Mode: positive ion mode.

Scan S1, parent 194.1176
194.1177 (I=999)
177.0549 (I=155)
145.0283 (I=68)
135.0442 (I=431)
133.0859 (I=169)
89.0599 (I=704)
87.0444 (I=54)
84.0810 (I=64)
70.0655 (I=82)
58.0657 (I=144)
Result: The ion is C11H16NO2+. Retention time: 1.3 min.
Structure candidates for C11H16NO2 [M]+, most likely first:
(4-carboxyphenyl)methyl-trimethylazanium, C[N+](C)(C)Cc1ccc(C(=O)O)cc1: 0.10
other: 0.90
Peak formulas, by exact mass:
194.1177: C11H16NO2+ precursor
135.0442: C8H7O2+ (loss of C3H9N)
87.0444: C4H7O2+
84.0810: C5H10N+
70.0655: C4H8N+
58.0657: C3H8N+

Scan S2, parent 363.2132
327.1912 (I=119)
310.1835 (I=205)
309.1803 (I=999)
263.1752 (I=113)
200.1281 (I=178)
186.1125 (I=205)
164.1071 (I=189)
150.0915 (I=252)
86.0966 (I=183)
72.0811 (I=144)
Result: Likely formula C16H30N2O7 ([M+H]+, ion C16H31N2O7+). Retention time: 1.4 min.
Peak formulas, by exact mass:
327.1912: C16H27N2O5+ (loss of 2 H2O)
309.1803: C16H25N2O4+ (loss of 3 H2O)
263.1752: C15H23N2O2+
200.1281: C10H18NO3+
186.1125: C9H16NO3+
164.1071: C10H14NO+
150.0915: C9H12NO+
86.0966: C5H12N+
72.0811: C4H10N+

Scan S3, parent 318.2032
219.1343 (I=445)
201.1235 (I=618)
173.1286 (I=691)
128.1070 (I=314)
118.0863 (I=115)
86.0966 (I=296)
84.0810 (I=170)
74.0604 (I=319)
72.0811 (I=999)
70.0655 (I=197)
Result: Likely formula C14H27N3O5 ([M+H]+, ion C14H28N3O5+). Retention time: 1.4 min.
Structure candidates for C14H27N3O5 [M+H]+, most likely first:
Val-Thr-Val, CC(C)C(N)C(=O)NC(C(=O)NC(C(=O)O)C(C)C)C(C)O: 0.49
other: 0.51
Peak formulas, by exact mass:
219.1343: C9H19N2O4+ (loss of C5H9NO)
201.1235: C9H17N2O3+
173.1286: C8H17N2O2+
128.1070: C7H14NO+
118.0863: C5H12NO2+
86.0966: C5H12N+
84.0810: C5H10N+
74.0604: C3H8NO+
72.0811: C4H10N+
70.0655: C4H8N+

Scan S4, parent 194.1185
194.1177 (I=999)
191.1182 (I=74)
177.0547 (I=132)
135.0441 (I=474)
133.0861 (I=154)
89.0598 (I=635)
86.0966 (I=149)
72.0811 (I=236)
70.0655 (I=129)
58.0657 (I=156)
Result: The ion is C11H16NO2+. Retention time: 1.5 min.
Structure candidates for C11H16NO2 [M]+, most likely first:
(4-carboxyphenyl)methyl-trimethylazanium, C[N+](C)(C)Cc1ccc(C(=O)O)cc1: 0.10
other: 0.90
Peak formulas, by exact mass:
194.1177: C11H16NO2+ precursor
135.0441: C8H7O2+ (loss of C3H9N)
86.0966: C5H12N+
72.0811: C4H10N+
70.0655: C4H8N+
58.0657: C3H8N+

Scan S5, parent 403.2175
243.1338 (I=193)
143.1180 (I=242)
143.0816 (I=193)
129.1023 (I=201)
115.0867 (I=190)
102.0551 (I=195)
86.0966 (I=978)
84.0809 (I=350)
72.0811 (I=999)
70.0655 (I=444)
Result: Likely formula C17H30N4O7 ([M+H]+, ion C17H31N4O7+). Retention time: 1.5 min.
Peak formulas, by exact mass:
243.1338: C11H19N2O4+
143.1180: C7H15N2O+
143.0816: C6H11N2O2+
115.0867: C5H11N2O+
102.0551: C4H8NO2+
86.0966: C5H12N+
84.0809: C5H10N+
72.0811: C4H10N+
70.0655: C4H8N+

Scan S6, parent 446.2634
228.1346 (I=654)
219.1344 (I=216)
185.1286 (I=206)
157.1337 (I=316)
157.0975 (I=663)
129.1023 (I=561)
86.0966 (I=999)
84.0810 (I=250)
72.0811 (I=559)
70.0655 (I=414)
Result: Likely formula C19H35N5O7 ([M+H]+, ion C19H36N5O7+). Retention time: 1.7 min.
Peak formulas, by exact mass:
228.1346: C10H18N3O3+
219.1344: C9H19N2O4+
185.1286: C9H17N2O2+
157.1337: C8H17N2O+
157.0975: C7H13N2O2+
86.0966: C5H12N+
84.0810: C5H10N+
72.0811: C4H10N+
70.0655: C4H8N+

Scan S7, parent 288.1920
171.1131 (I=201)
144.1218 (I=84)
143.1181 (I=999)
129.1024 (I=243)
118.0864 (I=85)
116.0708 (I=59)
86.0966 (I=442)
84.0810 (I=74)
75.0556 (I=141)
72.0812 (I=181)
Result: Likely formula C13H25N3O4 ([M+H]+, ion C13H26N3O4+). Retention time: 1.7 min.
Structure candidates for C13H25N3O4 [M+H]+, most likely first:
Gly-Ile-Val, CCC(C)C(NC(=O)CN)C(=O)NC(C(=O)O)C(C)C: 0.23
Gly-Leu-Val, CC(C)CC(NC(=O)CN)C(=O)NC(C(=O)O)C(C)C: 0.07
other: 0.70
Peak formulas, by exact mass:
171.1131: C8H15N2O2+
143.1181: C7H15N2O+
118.0864: C5H12NO2+
116.0708: C5H10NO2+
86.0966: C5H12N+
84.0810: C5H10N+
75.0556: C2H7N2O+
72.0812: C4H10N+

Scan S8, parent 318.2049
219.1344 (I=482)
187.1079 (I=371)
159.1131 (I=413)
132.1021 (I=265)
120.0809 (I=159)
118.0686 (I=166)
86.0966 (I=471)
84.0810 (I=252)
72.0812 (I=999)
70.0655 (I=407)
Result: Likely formula C14H27N3O5 ([M+H]+, ion C14H28N3O5+). Likely class: Polypeptides. Retention time: 1.9 min.
Structure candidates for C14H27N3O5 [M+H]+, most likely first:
Val-Ser-Ile, CCC(C)C(NC(=O)C(CO)NC(=O)C(N)C(C)C)C(=O)O: 0.20
Val-Ser-Leu, CC(C)CC(NC(=O)C(CO)NC(=O)C(N)C(C)C)C(=O)O: 0.04
other: 0.76
Peak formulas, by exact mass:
219.1344: C9H19N2O4+ (loss of C5H9NO)
187.1079: C8H15N2O3+
159.1131: C7H15N2O2+
132.1021: C6H14NO2+
86.0966: C5H12N+
84.0810: C5H10N+
72.0812: C4H10N+
70.0655: C4H8N+

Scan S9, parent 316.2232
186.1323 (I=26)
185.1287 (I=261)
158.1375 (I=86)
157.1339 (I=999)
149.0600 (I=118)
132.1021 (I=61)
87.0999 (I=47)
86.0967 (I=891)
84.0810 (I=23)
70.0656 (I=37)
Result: Likely formula C15H29N3O4 ([M+H]+, ion C15H30N3O4+). Retention time: 2.2 min.
Structure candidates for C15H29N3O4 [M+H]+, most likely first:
Ala-Ile-Ile, CCC(C)C(NC(=O)C(NC(=O)C(C)N)C(C)CC)C(=O)O: 0.08
Ala-Ile-Leu, CCC(C)C(NC(=O)C(C)N)C(=O)NC(CC(C)C)C(=O)O: 0.06
Ala-Leu-Ile, CCC(C)C(NC(=O)C(CC(C)C)NC(=O)C(C)N)C(=O)O: 0.05
Ala-Leu-Leu, CC(C)CC(NC(=O)C(CC(C)C)NC(=O)C(C)N)C(=O)O: 0.03
other: 0.78
Peak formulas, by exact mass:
185.1287: C9H17N2O2+
157.1339: C8H17N2O+
149.0600: C9H9O2+
132.1021: C6H14NO2+
86.0967: C5H12N+

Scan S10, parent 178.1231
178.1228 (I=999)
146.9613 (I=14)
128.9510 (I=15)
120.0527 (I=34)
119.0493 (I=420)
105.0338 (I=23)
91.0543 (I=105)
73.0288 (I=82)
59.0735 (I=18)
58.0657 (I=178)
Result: The ion is C11H16NO+. Retention time: 2.2 min.
Structure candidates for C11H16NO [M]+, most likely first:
(3-formylphenyl)methyl-trimethylazanium, C[N+](C)(C)Cc1cccc(C=O)c1: 0.34
(2-formylphenyl)methyl-trimethylazanium, C[N+](C)(C)Cc1ccccc1C=O: 0.27
trimethyl(phenacyl)azanium, C[N+](C)(C)CC(=O)c1ccccc1: 0.16
(4-formylphenyl)methyl-trimethylazanium, C[N+](C)(C)Cc1ccc(C=O)cc1: 0.04
other: 0.19
Peak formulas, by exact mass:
178.1228: C11H16NO+ precursor
119.0493: C8H7O+ (loss of C3H9N)
105.0338: C7H5O+ (loss of C4H11N)
91.0543: C7H7+ (loss of C4H9NO)
58.0657: C3H8N+

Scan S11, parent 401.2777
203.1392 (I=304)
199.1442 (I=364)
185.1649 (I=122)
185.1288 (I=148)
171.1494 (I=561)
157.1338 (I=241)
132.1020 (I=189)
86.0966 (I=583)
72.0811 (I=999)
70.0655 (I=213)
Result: Likely formula C19H36N4O5 ([M+H]+, ion C19H37N4O5+). Retention time: 2.2 min.
Structure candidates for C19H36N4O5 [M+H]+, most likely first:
CCC(C)C(NC(=O)C(NC(=O)C(N)C(C)C)C(C)C)C(=O)NC(C)C(=O)O: 0.13
CCC(C)C(NC(=O)C(C)NC(=O)C(NC(=O)C(N)C(C)C)C(C)C)C(=O)O (in silico): 0.06
CC(C)CC(NC(=O)C(C)NC(=O)C(NC(=O)C(N)C(C)C)C(C)C)C(=O)O (in silico): 0.05
other: 0.76
Peak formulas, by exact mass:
203.1392: C9H19N2O3+
199.1442: C10H19N2O2+
185.1649: C10H21N2O+
185.1288: C9H17N2O2+
171.1494: C9H19N2O+
157.1338: C8H17N2O+
132.1020: C6H14NO2+
86.0966: C5H12N+
72.0811: C4H10N+
70.0655: C4H8N+

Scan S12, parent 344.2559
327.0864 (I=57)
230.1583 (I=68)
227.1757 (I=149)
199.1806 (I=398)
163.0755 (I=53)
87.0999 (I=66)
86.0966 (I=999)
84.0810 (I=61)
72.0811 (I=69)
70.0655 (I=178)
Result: Likely formula C17H33N3O4 ([M+H]+, ion C17H34N3O4+). Retention time: 2.2 min.
Peak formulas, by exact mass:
227.1757: C12H23N2O2+
199.1806: C11H23N2O+
163.0755: C10H11O2+
86.0966: C5H12N+
84.0810: C5H10N+
72.0811: C4H10N+
70.0655: C4H8N+

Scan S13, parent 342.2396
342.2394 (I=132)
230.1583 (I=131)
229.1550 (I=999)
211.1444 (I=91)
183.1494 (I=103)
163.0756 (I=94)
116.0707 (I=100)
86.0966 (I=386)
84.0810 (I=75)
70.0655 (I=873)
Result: Putatively diprotin A (C17H31N3O4, [M+H]+): CCC(C)C(N)C(=O)N1CCCC1C(=O)NC(C(=O)O)C(C)CC A positional isomer or stereoisomer could give the same spectrum. Belongs to Organic acids and derivatives > Carboxylic acids and derivatives. Retention time: 2.2 min.
Peak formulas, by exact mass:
342.2394: C17H32N3O4+ precursor
229.1550: C11H21N2O3+
211.1444: C11H19N2O2+
183.1494: C10H19N2O+
163.0756: C10H11O2+
116.0707: C5H10NO2+
86.0966: C5H12N+
84.0810: C5H10N+
70.0655: C4H8N+

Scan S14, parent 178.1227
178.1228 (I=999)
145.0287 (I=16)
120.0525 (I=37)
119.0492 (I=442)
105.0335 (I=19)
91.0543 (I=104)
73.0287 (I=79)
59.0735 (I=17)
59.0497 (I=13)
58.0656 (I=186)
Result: The ion is C11H16NO+. Likely class: Benzene and substituted derivatives. Retention time: 2.8 min.
Structure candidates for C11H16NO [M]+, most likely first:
(3-formylphenyl)methyl-trimethylazanium, C[N+](C)(C)Cc1cccc(C=O)c1: 0.34
(2-formylphenyl)methyl-trimethylazanium, C[N+](C)(C)Cc1ccccc1C=O: 0.27
trimethyl(phenacyl)azanium, C[N+](C)(C)CC(=O)c1ccccc1: 0.16
(4-formylphenyl)methyl-trimethylazanium, C[N+](C)(C)Cc1ccc(C=O)cc1: 0.04
other: 0.19
Peak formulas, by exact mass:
178.1228: C11H16NO+ precursor
119.0492: C8H7O+ (loss of C3H9N)
105.0335: C7H5O+ (loss of C4H11N)
91.0543: C7H7+ (loss of C4H9NO)
58.0656: C3H8N+

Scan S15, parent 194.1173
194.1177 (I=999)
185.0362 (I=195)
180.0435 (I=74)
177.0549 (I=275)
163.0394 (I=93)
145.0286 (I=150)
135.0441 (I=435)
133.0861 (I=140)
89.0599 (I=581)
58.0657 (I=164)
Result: The ion is C11H16NO2+. Retention time: 2.9 min.
Structure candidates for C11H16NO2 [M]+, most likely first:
(4-carboxyphenyl)methyl-trimethylazanium, C[N+](C)(C)Cc1ccc(C(=O)O)cc1: 0.15
other: 0.85
Peak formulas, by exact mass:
194.1177: C11H16NO2+ precursor
135.0441: C8H7O2+ (loss of C3H9N)
58.0657: C3H8N+

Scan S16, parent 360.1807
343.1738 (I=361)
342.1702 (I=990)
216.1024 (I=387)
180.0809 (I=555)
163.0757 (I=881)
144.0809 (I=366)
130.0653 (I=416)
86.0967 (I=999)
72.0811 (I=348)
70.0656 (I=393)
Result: Tentative composition C20H26NO5+. Retention time: 3.0 min.
Peak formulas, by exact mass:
342.1702: C20H24NO4+ (loss of H2O)
216.1024: C13H14NO2+
180.0809: C13H10N+
163.0757: C10H11O2+
144.0809: C10H10N+
130.0653: C9H8N+
86.0967: C5H12N+
72.0811: C4H10N+
70.0656: C4H8N+

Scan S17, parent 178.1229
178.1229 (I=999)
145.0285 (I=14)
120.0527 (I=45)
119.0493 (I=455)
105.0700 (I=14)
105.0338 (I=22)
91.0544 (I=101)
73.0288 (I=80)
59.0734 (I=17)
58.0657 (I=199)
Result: The ion is C11H16NO+. Retention time: 3.0 min.
Structure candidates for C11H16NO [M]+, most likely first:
(3-formylphenyl)methyl-trimethylazanium, C[N+](C)(C)Cc1cccc(C=O)c1: 0.34
(2-formylphenyl)methyl-trimethylazanium, C[N+](C)(C)Cc1ccccc1C=O: 0.27
trimethyl(phenacyl)azanium, C[N+](C)(C)CC(=O)c1ccccc1: 0.16
(4-formylphenyl)methyl-trimethylazanium, C[N+](C)(C)Cc1ccc(C=O)cc1: 0.04
other: 0.19
Peak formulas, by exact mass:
178.1229: C11H16NO+ precursor
119.0493: C8H7O+ (loss of C3H9N)
105.0338: C7H5O+ (loss of C4H11N)
91.0544: C7H7+ (loss of C4H9NO)
58.0657: C3H8N+

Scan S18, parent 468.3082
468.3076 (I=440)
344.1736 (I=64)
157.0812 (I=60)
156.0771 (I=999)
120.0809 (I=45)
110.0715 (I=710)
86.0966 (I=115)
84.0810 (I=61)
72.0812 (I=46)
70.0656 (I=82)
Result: Likely formula C24H41N3O6 ([M+H]+, ion C24H42N3O6+). Likely class: Carboxylic acids and derivatives. Retention time: 3.0 min.
Peak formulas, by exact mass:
468.3076: C24H42N3O6+ precursor
156.0771: C6H10N3O2+
110.0715: C5H8N3+
86.0966: C5H12N+
84.0810: C5H10N+
72.0812: C4H10N+
70.0656: C4H8N+

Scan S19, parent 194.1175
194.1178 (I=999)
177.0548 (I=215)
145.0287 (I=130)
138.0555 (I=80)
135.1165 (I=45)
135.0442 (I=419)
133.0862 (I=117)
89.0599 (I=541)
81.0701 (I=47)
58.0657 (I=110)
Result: The ion is C11H16NO2+. Retention time: 3.1 min.
Structure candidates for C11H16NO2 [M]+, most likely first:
(4-carboxyphenyl)methyl-trimethylazanium, C[N+](C)(C)Cc1ccc(C(=O)O)cc1: 0.15
other: 0.85
Peak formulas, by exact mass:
194.1178: C11H16NO2+ precursor
138.0555: C7H8NO2+ (loss of C4H8)
135.1165: C10H15+ (loss of CHNO2)
135.0442: C8H7O2+ (loss of C3H9N)
81.0701: C6H9+
58.0657: C3H8N+

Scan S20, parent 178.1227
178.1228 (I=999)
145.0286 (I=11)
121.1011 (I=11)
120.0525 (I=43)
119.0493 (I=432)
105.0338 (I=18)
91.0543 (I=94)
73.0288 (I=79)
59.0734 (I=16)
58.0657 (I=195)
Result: The ion is C11H16NO+. Retention time: 3.2 min.
Structure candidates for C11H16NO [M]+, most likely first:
(3-formylphenyl)methyl-trimethylazanium, C[N+](C)(C)Cc1cccc(C=O)c1: 0.34
(2-formylphenyl)methyl-trimethylazanium, C[N+](C)(C)Cc1ccccc1C=O: 0.27
trimethyl(phenacyl)azanium, C[N+](C)(C)CC(=O)c1ccccc1: 0.16
(4-formylphenyl)methyl-trimethylazanium, C[N+](C)(C)Cc1ccc(C=O)cc1: 0.04
other: 0.19
Peak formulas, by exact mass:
178.1228: C11H16NO+ precursor
119.0493: C8H7O+ (loss of C3H9N)
105.0338: C7H5O+ (loss of C4H11N)
91.0543: C7H7+ (loss of C4H9NO)
58.0657: C3H8N+

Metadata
Organism: Mus musculus
Acquired on: QExactive
Strain: DBA/2J
Time: 1 week
Material: feces
Title: Mouse Paroxetine administration
